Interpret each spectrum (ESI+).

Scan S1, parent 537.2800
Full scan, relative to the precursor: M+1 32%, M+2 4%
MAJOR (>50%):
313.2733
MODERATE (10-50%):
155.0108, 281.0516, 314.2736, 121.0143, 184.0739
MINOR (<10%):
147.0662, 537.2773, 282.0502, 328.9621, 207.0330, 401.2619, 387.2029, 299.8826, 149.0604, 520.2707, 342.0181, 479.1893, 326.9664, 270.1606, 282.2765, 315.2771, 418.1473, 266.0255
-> Unassigned. Retention time: 5.7 min. Collision energy 15.

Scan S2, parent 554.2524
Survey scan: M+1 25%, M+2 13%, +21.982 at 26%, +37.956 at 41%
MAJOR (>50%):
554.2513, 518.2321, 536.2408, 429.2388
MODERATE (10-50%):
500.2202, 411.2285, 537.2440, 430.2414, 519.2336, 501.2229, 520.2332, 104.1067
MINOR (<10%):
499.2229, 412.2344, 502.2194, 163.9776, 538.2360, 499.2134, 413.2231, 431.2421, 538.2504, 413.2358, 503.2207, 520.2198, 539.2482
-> C27H33FN7O5+ fits the precursor and fragments; [M+H]+ of C27H32FN7O5. Structure not assigned. Retention time: 4.3 min. Collision energy 15.
Peak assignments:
  554.2513 precursor
  538.2360 C27H31FN6O5+•
  536.2408 C27H31FN7O4+ (H2O lost)
  520.2332 C26H30N7O5+ (CH3F lost)
  518.2321 C27H29FN7O3+ (2 H2O lost)
  500.2202 C27H27FN7O2+ (3 H2O lost)
  499.2229 C25H30FN5O5+•
  413.2231 C24H30FN2O3+
  104.1067 C5H14NO+

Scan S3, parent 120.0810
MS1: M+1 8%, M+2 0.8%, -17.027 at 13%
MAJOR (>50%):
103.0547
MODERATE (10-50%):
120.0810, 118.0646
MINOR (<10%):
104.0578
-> Ion formula C8H10N+; adduct and structure open. (p = 1.00). Retention time: 6.5 min. Collision energy 15.
Peak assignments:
  120.0810 precursor
  103.0547 C8H7+ (NH3 lost)

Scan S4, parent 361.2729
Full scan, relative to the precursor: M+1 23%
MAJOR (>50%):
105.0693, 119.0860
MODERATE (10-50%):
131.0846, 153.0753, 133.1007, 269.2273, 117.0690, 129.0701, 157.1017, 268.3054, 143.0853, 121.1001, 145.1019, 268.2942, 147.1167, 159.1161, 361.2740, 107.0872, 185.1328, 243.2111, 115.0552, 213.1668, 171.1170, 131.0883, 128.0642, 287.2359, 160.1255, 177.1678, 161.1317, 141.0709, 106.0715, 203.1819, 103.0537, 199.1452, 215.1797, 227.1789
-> Ion formula C23H37O3+; adduct and structure open. (p = 1.00). Retention time: 5.4 min. Collision energy 15.
Peak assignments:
  361.2740 precursor
  287.2359 C20H31O+ (C3H6O2 lost)
  269.2273 C20H29+ (C3H8O3 lost)
  243.2111 C18H27+
  227.1789 C17H23+
  215.1797 C16H23+
  185.1328 C14H17+
  171.1170 C13H15+
  161.1317 C12H17+
  160.1255 C12H16+•
  159.1161 C12H15+
  157.1017 C12H13+
  147.1167 C11H15+
  145.1019 C11H13+
  143.0853 C11H11+
  141.0709 C11H9+
  133.1007 C10H13+
  131.0846 C10H11+
  129.0701 C10H9+
  119.0860 C9H11+
  117.0690 C9H9+
  115.0552 C9H7+
  105.0693 C8H9+
  103.0537 C8H7+

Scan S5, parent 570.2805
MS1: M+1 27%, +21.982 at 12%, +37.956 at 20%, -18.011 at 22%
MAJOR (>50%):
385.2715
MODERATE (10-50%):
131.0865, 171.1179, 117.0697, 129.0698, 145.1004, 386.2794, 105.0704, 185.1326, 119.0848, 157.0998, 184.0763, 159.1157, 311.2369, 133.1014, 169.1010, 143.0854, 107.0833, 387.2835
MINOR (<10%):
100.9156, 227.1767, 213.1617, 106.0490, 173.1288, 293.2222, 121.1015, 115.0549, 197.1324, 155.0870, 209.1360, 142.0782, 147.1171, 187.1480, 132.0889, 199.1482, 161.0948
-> [M+H]+ of C28H44NO9P. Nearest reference: LPS 22:6; the fit is partial. (lysophosphatidylserine). Retention time: 4.8 min. Collision energy 15.
Peak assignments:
  311.2369 C22H31O+
  199.1482 C15H19+
  197.1324 C15H17+
  187.1480 C14H19+
  185.1326 C14H17+
  171.1179 C13H15+
  169.1010 C13H13+
  147.1171 C11H15+
  145.1004 C11H13+
  143.0854 C11H11+
  133.1014 C10H13+
  131.0865 C10H11+
  129.0698 C10H9+
  121.1015 C9H13+
  119.0848 C9H11+
  117.0697 C9H9+
  106.0490 C3H8NO3+
  105.0704 C8H9+

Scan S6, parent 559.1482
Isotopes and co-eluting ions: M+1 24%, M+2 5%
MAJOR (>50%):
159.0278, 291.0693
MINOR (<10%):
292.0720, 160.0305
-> Ion formula C20H24N8NaO10+; adduct and structure open. Likely class: Purine nucleosides. (p = 0.99). Retention time: 6.3 min. Collision energy 15.
Peak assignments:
  159.0278 C5H4N4NaO+

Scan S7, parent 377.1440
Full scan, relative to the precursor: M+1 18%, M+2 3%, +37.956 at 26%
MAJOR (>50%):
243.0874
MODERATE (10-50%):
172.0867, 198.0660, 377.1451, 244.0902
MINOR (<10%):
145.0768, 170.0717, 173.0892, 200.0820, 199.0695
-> C17H20N4O6, [M+H]+: Riboflavin or an isomer (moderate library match). Cc1cc2nc3c(=O)[nH]c(=O)nc-3n(CC(O)C(O)C(O)CO)c2cc1C. Class: Organoheterocyclic compounds / Pteridines and derivatives. Retention time: 5.2 min. Collision energy 15.
Peak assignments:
  377.1451 precursor
  200.0820 C11H10N3O+
  198.0660 C11H8N3O+
  172.0867 C10H10N3+

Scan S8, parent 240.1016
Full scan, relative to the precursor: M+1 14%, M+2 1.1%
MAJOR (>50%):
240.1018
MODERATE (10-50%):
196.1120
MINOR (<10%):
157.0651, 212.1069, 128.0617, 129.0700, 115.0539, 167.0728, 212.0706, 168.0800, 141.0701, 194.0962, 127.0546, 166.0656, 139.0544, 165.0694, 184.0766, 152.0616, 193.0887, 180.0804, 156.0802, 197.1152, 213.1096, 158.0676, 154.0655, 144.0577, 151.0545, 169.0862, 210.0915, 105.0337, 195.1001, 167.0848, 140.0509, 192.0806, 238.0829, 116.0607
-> Tentative composition C15H14NO2+. (p = 0.54). Retention time: 5.0 min. Collision energy 15.
Peak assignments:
  240.1018 precursor
  212.1069 C14H14NO+ (CO lost)
  212.0706 C13H10NO2+ (C2H4 lost)
  210.0915 C14H12NO+ (CH2O lost)
  196.1120 C14H14N+ (CO2 lost)
  194.0962 C14H12N+ (CH2O2 lost)
  193.0887 C14H11N+•
  192.0806 C14H10N+ (CH4O2 lost)
  184.0766 C12H10NO+ (C3H4O lost)
  180.0804 C13H10N+ (C2H4O2 lost)
  168.0800 C12H10N+ (C3H4O2 lost)
  167.0848 C13H11+ (C2H3NO2 lost)
  167.0728 C12H9N+•
  166.0656 C12H8N+ (C3H6O2 lost)
  165.0694 C13H9+ (C2H5NO2 lost)
  157.0651 C11H9O+ (C4H5NO lost)
  156.0802 C11H10N+ (C4H4O2 lost)
  154.0655 C11H8N+ (C4H6O2 lost)
  152.0616 C12H8+•
  151.0545 C12H7+ (C3H7NO2 lost)
  144.0577 C10H8O+•
  141.0701 C11H9+ (C4H5NO2 lost)
  139.0544 C11H7+
  129.0700 C10H9+
  128.0617 C10H8+•
  127.0546 C10H7+
  115.0539 C9H7+
  105.0337 C7H5O+

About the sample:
MS platform: Waters SYNAPT G2-S
